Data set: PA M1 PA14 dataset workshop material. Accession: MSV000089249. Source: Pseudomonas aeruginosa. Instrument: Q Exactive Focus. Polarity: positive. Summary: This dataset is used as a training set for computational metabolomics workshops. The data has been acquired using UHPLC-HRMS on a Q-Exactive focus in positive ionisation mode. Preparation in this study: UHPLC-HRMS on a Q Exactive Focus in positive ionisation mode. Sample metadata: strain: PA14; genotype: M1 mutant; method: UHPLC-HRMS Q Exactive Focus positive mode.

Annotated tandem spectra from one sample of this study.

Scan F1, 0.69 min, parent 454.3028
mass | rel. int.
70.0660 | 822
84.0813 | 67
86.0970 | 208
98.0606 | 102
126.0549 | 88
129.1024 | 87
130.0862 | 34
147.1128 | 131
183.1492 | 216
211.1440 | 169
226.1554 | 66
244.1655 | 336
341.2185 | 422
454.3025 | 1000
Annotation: Main product ions: 341.2185 C16H29N4O4+, 244.1655 C11H22N3O3+, 183.1492 C10H19N2O+, 70.0660 C4H8N+. Likely formula C22H39N5O5 ([M+H]+, ion C22H40N5O5+).
Ranked candidates for C22H39N5O5 [M+H]+: CCC(C)C(N)C(=O)N1CCCC1C(=O)N1CCCC1C(=O)NC(CCCCN)C(=O)O (in silico) 20%; something else 80%

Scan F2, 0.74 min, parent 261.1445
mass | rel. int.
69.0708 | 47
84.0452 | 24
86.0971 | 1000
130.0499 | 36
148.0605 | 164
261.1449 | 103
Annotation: Characteristic ions: 86.0971 leucine/isoleucine immonium. Neutral formula C11H20N2O5 ([M+H]+); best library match Leu-Glu, SMILES CC(C)CC(N)C(=O)NC(CCC(=O)O)C(=O)O. Could also be Isoleucylglutamate (CCC(C)C(N)C(=O)NC(CCC(=O)O)C(=O)O).

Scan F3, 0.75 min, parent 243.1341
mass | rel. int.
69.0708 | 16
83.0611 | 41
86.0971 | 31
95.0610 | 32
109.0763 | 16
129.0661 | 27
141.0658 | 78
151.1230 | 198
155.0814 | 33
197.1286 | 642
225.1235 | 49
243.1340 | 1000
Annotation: Fragment formulas: 197.1286 C10H17N2O2+, 151.1230 C9H15N2+, 141.0658 C6H9N2O2+. Likely formula C11H18N2O4 ([M+H]+, ion C11H19N2O4+).

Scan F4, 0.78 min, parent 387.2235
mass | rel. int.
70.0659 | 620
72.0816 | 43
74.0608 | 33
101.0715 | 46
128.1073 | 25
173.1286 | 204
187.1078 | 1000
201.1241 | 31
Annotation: Peaks explained: 187.1078 C8H15N2O3+, 173.1286 C8H17N2O2+, 101.0715 C4H9N2O+, 70.0659 C4H8N+. Likely formula C17H30N4O6 ([M+H]+, ion C17H31N4O6+).
Ranked candidates for C17H30N4O6 [M+H]+: CC(NC(=O)C1CCCN1C(=O)C(NC(=O)C(N)C(C)O)C(C)C)C(=O)O (in silico) 21%; something else 79%

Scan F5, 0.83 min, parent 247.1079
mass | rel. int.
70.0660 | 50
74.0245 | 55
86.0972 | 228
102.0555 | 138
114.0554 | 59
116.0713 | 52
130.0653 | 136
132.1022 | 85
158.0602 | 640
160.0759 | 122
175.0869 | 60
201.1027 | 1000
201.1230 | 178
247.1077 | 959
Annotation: Fragments: 201.1027 C12H13N2O+, 158.0602 C10H8NO+, 102.0555 C4H8NO2+. Likely formula C13H14N2O3 ([M+H]+, ion C13H15N2O3+).
Ranked candidates for C13H14N2O3 [M+H]+: CC1NC(C(=O)O)CC12C(=O)Nc1ccccc12 (in silico) 13%; something else 87%

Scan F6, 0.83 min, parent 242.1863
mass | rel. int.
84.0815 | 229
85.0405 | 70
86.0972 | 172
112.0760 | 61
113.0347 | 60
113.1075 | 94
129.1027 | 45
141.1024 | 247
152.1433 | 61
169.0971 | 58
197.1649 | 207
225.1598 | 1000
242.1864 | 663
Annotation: Assigned ions: 225.1598 C12H21N2O2+, 141.1024 C7H13N2O+, 84.0815 C5H10N+. Likely formula C12H23N3O2 ([M+H]+, ion C12H24N3O2+).
Ranked candidates for C12H23N3O2 [M+H]+: 3-(4-aminobutyl)-6-(2-methylpropyl)piperazine-2,5-dione, CC(C)CC1NC(=O)C(CCCCN)NC1=O 40%; 3-(4-aminobutyl)-6-[(2S)-butan-2-yl]piperazine-2,5-dione, CCC(C)C1NC(=O)C(CCCCN)NC1=O (in silico) 10%; something else 50%

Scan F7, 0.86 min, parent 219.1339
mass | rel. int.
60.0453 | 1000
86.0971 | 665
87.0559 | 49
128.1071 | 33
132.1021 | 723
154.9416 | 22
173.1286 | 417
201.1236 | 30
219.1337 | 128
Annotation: The precursor loses C3H5NO2 (a serine residue) to 132.1021. Characteristic ions: 86.0971 leucine/isoleucine immonium. Serylleucine, C9H18N2O4, [M+H]+, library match (level 2). SMILES CC(C)CC(NC(=O)C(N)CO)C(=O)O Regioisomers cannot be ruled out by MS2.

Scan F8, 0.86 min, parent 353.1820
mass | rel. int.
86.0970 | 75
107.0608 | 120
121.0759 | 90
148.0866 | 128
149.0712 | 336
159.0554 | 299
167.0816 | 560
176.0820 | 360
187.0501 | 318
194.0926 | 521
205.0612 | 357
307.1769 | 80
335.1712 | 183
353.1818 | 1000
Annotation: Assigned ions: 205.0612 C10H9N2O3+, 194.0926 C9H12N3O2+, 187.0501 C10H7N2O2+, 176.0820 C9H10N3O+, 167.0816 C8H11N2O2+, 149.0712 C8H9N2O+. Likely formula C16H24N4O5 ([M+H]+, ion C16H25N4O5+).

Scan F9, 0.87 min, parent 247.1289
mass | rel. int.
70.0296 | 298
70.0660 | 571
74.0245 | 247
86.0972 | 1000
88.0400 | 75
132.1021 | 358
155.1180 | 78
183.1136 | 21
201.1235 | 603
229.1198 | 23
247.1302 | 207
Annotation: Peaks explained: 201.1235 C9H17N2O3+, 86.0972 C5H12N+. Likely formula C10H18N2O5 ([M+H]+, ion C10H19N2O5+).
Ranked candidates for C10H18N2O5 [M+H]+: beta-Aspartylleucine, CC(C)CC(NC(=O)CC(N)C(=O)O)C(=O)O 43%; Asp-Ile, CCC(C)C(NC(=O)C(N)CC(=O)O)C(=O)O 3%; something else 54%

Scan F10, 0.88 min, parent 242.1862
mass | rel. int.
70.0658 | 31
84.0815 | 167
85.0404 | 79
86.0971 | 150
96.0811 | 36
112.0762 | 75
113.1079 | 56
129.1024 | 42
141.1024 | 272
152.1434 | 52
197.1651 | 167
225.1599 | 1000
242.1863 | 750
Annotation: Fragment formulas: 225.1599 C12H21N2O2+, 197.1651 C11H21N2O+, 141.1024 C7H13N2O+, 84.0815 C5H10N+. Likely formula C12H23N3O2 ([M+H]+, ion C12H24N3O2+).
Ranked candidates for C12H23N3O2 [M+H]+: 3-(4-aminobutyl)-6-(2-methylpropyl)piperazine-2,5-dione, CC(C)CC1NC(=O)C(CCCCN)NC1=O 40%; 3-(4-aminobutyl)-6-[(2S)-butan-2-yl]piperazine-2,5-dione, CCC(C)C1NC(=O)C(CCCCN)NC1=O (in silico) 10%; something else 50%

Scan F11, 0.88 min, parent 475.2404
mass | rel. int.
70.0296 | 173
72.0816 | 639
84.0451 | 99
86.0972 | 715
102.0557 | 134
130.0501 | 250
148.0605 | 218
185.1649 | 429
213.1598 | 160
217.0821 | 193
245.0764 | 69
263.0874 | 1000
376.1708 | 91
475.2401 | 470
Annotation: Fragment formulas: 263.0874 C9H15N2O7+, 185.1649 C10H21N2O+, 86.0972 C5H12N+, 72.0816 C4H10N+. Likely formula C20H34N4O9 ([M+H]+, ion C20H35N4O9+). Likely class: Polypeptides.

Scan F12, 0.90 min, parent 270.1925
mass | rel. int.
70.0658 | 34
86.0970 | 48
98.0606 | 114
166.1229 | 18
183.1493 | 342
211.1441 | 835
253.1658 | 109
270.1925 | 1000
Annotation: Main product ions: 211.1441 C11H19N2O2+, 183.1493 C10H19N2O+. Likely formula C12H23N5O2 ([M+H]+, ion C12H24N5O2+).
Ranked candidates for C12H23N5O2 [M+H]+: cyclo(L-Leu-Arg), CC(C)CC1NC(=O)C(CCCNC(=N)N)NC1=O 44%; CCC(C)C1NC(=O)C(CCCNC(=N)N)NC1=O (in silico) 7%; something else 49%

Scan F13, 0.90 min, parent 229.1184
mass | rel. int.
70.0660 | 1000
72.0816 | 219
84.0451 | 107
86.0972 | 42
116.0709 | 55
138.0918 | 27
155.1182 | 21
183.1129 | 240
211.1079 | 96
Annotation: Assigned ions: 183.1129 C9H15N2O2+, 84.0451 C4H6NO+, 72.0816 C4H10N+, 70.0660 C4H8N+. Likely formula C10H16N2O4 ([M+H]+, ion C10H17N2O4+).

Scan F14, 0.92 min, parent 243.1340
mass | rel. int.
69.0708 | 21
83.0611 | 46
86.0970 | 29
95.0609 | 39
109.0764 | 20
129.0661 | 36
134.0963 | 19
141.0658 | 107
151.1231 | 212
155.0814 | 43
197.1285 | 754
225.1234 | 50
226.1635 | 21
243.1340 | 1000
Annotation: Peaks explained: 225.1234 C11H17N2O3+, 197.1285 C10H17N2O2+, 151.1231 C9H15N2+, 141.0658 C6H9N2O2+. Likely formula C11H18N2O4 ([M+H]+, ion C11H19N2O4+).
Ranked candidates for C11H18N2O4 [M+H]+: CC(C)CC(NC(CCC#N)C(=O)O)C(=O)O (in silico) 11%; CC(C)CC(NC1=NC(C(=O)O)CC1)C(=O)O (in silico) 3%; something else 86%

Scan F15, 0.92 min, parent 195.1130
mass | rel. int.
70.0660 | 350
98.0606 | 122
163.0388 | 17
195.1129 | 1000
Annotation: Main product ions: 98.0606 C5H8NO+, 70.0660 C4H8N+. Likely formula C10H14N2O2 ([M+H]+, ion C10H15N2O2+).
Ranked candidates for C10H14N2O2 [M+H]+: O=C1C2CCCN2C(=O)C2CCCN12 35%; N-(5-methylfuran-2-yl)pyrrolidine-2-carboxamide, Cc1ccc(NC(=O)C2CCCN2)o1 4%; something else 61%

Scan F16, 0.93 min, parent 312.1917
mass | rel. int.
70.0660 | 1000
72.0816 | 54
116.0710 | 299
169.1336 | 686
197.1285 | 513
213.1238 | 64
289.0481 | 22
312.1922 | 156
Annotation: Assigned ions: 213.1238 C10H17N2O3+, 197.1285 C10H17N2O2+, 169.1336 C9H17N2O+, 116.0710 C5H10NO2+, 72.0816 C4H10N+, 70.0660 C4H8N+. Ion formula C15H26N3O4+; adduct and structure open.

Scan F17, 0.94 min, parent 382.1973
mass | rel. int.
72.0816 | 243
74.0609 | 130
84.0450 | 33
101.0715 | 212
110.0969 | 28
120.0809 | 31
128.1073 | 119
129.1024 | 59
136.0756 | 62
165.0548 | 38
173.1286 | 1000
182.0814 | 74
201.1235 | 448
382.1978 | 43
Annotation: Main product ions: 201.1235 C9H17N2O3+, 173.1286 C8H17N2O2+, 128.1073 C7H14NO+, 101.0715 C4H9N2O+, 74.0609 C3H8NO+, 72.0816 C4H10N+. Likely formula C18H27N3O6 ([M+H]+, ion C18H28N3O6+).
Ranked candidates for C18H27N3O6 [M+H]+: Thr-Val-Tyr, CC(C)C(NC(=O)C(N)C(C)O)C(=O)NC(Cc1ccc(O)cc1)C(=O)O 50%; Val-Thr-Tyr, CC(C)C(N)C(=O)NC(C(=O)NC(Cc1ccc(O)cc1)C(=O)O)C(C)O 4%; something else 46%

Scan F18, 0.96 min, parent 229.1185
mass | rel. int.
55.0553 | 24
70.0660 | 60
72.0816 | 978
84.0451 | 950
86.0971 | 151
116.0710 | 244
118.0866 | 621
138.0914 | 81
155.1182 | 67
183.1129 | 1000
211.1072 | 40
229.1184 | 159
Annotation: Assigned ions: 183.1129 C9H15N2O2+, 72.0816 C4H10N+. Ion formula C10H17N2O4+; adduct and structure open.

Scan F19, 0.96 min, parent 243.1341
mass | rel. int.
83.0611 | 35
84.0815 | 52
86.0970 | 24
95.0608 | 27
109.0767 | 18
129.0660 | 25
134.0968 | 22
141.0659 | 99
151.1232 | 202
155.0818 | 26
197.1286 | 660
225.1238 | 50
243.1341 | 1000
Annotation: Main product ions: 225.1238 C11H17N2O3+, 197.1286 C10H17N2O2+, 151.1232 C9H15N2+, 141.0659 C6H9N2O2+, 84.0815 C5H10N+, 83.0611 C4H7N2+. Ion formula C11H19N2O4+; adduct and structure open.

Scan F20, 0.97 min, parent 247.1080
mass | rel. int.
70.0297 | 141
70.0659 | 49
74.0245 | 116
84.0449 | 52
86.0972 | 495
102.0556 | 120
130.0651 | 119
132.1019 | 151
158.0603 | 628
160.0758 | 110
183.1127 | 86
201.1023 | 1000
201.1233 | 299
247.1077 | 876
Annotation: Fragments: 201.1023 C12H13N2O+, 158.0603 C10H8NO+, 70.0297 C3H4NO+. Likely formula C13H14N2O3 ([M+H]+, ion C13H15N2O3+).
Ranked candidates for C13H14N2O3 [M+H]+: CC1NC(C(=O)O)CC12C(=O)Nc1ccccc12 (in silico) 13%; something else 87%

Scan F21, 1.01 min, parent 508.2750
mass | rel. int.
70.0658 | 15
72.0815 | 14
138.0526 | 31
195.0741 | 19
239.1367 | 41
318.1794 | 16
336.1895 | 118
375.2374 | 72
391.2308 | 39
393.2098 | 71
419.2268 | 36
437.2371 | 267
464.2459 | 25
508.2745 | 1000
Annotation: Unassigned.

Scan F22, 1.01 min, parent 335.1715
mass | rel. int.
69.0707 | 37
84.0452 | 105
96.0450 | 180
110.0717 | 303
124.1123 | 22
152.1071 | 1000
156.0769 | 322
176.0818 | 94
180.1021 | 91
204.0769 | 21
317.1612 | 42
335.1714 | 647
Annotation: Assigned ions: 156.0769 C6H10N3O2+, 152.1071 C9H14NO+. Ion formula C16H23N4O4+; adduct and structure open.

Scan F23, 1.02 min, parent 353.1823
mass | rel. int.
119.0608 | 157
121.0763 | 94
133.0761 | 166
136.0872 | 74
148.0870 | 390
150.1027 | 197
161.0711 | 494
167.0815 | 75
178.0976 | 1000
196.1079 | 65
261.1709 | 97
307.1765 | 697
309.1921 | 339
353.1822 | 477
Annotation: Likely formula C16H24N4O5 ([M+H]+, ion C16H25N4O5+).

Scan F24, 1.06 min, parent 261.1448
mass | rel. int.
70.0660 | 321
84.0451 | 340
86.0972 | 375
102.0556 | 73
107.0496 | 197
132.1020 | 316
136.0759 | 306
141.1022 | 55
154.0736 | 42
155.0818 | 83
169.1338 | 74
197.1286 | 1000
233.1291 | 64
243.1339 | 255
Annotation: Fragment formulas: 197.1286 C10H17N2O2+, 86.0972 C5H12N+, 84.0451 C4H6NO+. Likely formula C11H20N2O5 ([M+H]+, ion C11H21N2O5+).
Ranked candidates for C11H20N2O5 [M+H]+: Glu-Leu, CC(C)CC(NC(=O)C(N)CCC(=O)O)C(=O)O 23%; glutamylisoleucine, CCC(C)C(NC(=O)C(N)CCC(=O)O)C(=O)O 7%; something else 70%

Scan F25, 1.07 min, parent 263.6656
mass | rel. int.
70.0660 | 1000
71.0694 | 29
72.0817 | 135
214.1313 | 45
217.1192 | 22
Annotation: No annotation.

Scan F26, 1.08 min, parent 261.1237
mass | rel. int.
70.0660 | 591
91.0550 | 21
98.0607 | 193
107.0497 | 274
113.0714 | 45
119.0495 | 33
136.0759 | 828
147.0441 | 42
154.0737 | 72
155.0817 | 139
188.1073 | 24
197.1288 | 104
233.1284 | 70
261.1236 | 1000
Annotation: Assigned ions: 136.0759 C8H10NO+, 107.0497 C7H7O+, 98.0607 C5H8NO+, 70.0660 C4H8N+. [M+H]+ of cyclo(tyrosyl-prolyl) (C14H16N2O3); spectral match. O=C1NC(Cc2ccc(O)cc2)C(=O)N2CCCC12 Regioisomers cannot be ruled out by MS2.

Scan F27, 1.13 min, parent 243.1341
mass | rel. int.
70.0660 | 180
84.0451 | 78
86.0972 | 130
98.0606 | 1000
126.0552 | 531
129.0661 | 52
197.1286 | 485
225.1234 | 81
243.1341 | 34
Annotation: Fragments: 126.0552 C6H8NO2+, 98.0606 C5H8NO+. Ion formula C11H19N2O4+; adduct and structure open.

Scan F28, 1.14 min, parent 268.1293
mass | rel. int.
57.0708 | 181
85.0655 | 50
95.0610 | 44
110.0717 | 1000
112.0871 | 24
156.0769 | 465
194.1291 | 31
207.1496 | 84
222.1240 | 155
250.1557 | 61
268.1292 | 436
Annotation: Fragment formulas: 156.0769 C6H10N3O2+, 110.0717 C5H8N3+. Likely formula C12H17N3O4 ([M+H]+, ion C12H18N3O4+).

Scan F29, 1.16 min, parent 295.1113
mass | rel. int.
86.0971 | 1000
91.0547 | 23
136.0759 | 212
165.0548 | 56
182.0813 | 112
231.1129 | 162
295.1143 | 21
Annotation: No annotation.

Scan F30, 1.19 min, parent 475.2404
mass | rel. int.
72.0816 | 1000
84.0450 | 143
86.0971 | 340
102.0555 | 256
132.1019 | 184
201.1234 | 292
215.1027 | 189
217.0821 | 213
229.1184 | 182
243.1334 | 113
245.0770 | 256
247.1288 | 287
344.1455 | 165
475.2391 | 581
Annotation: Assigned ions: 247.1288 C10H19N2O5+, 245.0770 C9H13N2O6+, 201.1234 C9H17N2O3+, 102.0555 C4H8NO2+, 86.0971 C5H12N+, 72.0816 C4H10N+. Likely formula C20H34N4O9 ([M+H]+, ion C20H35N4O9+).

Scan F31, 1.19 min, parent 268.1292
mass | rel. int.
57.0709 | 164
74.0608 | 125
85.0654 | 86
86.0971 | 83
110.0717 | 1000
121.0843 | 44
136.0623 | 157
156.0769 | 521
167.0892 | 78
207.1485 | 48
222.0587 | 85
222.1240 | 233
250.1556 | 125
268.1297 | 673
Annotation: Main product ions: 156.0769 C6H10N3O2+, 110.0717 C5H8N3+. Likely formula C12H17N3O4 ([M+H]+, ion C12H18N3O4+).

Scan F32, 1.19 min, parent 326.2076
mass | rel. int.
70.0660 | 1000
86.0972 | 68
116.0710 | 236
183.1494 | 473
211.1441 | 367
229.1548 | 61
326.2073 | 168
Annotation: Likely formula C16H27N3O4 ([M+H]+, ion C16H28N3O4+).
Ranked candidates for C16H27N3O4 [M+H]+: Pro-Leu-Pro, CC(C)CC(NC(=O)C1CCCN1)C(=O)N1CCCC1C(=O)O 21%; Pro-Ile-Pro, CCC(C)C(NC(=O)C1CCCN1)C(=O)N1CCCC1C(=O)O 18%; something else 61%

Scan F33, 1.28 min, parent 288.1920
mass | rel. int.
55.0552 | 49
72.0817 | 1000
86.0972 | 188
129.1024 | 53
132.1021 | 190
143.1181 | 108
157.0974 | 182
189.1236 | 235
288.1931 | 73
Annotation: Peaks explained: 189.1236 C8H17N2O3+, 157.0974 C7H13N2O2+, 143.1181 C7H15N2O+, 132.1021 C6H14NO2+, 86.0972 C5H12N+, 72.0817 C4H10N+. Likely formula C13H25N3O4 ([M+H]+, ion C13H26N3O4+). Likely class: Polypeptides.
Ranked candidates for C13H25N3O4 [M+H]+: Val-Gly-Ile, CCC(C)C(NC(=O)CNC(=O)C(N)C(C)C)C(=O)O 36%; Val-Gly-Leu, CC(C)CC(NC(=O)CNC(=O)C(N)C(C)C)C(=O)O 9%; something else 55%
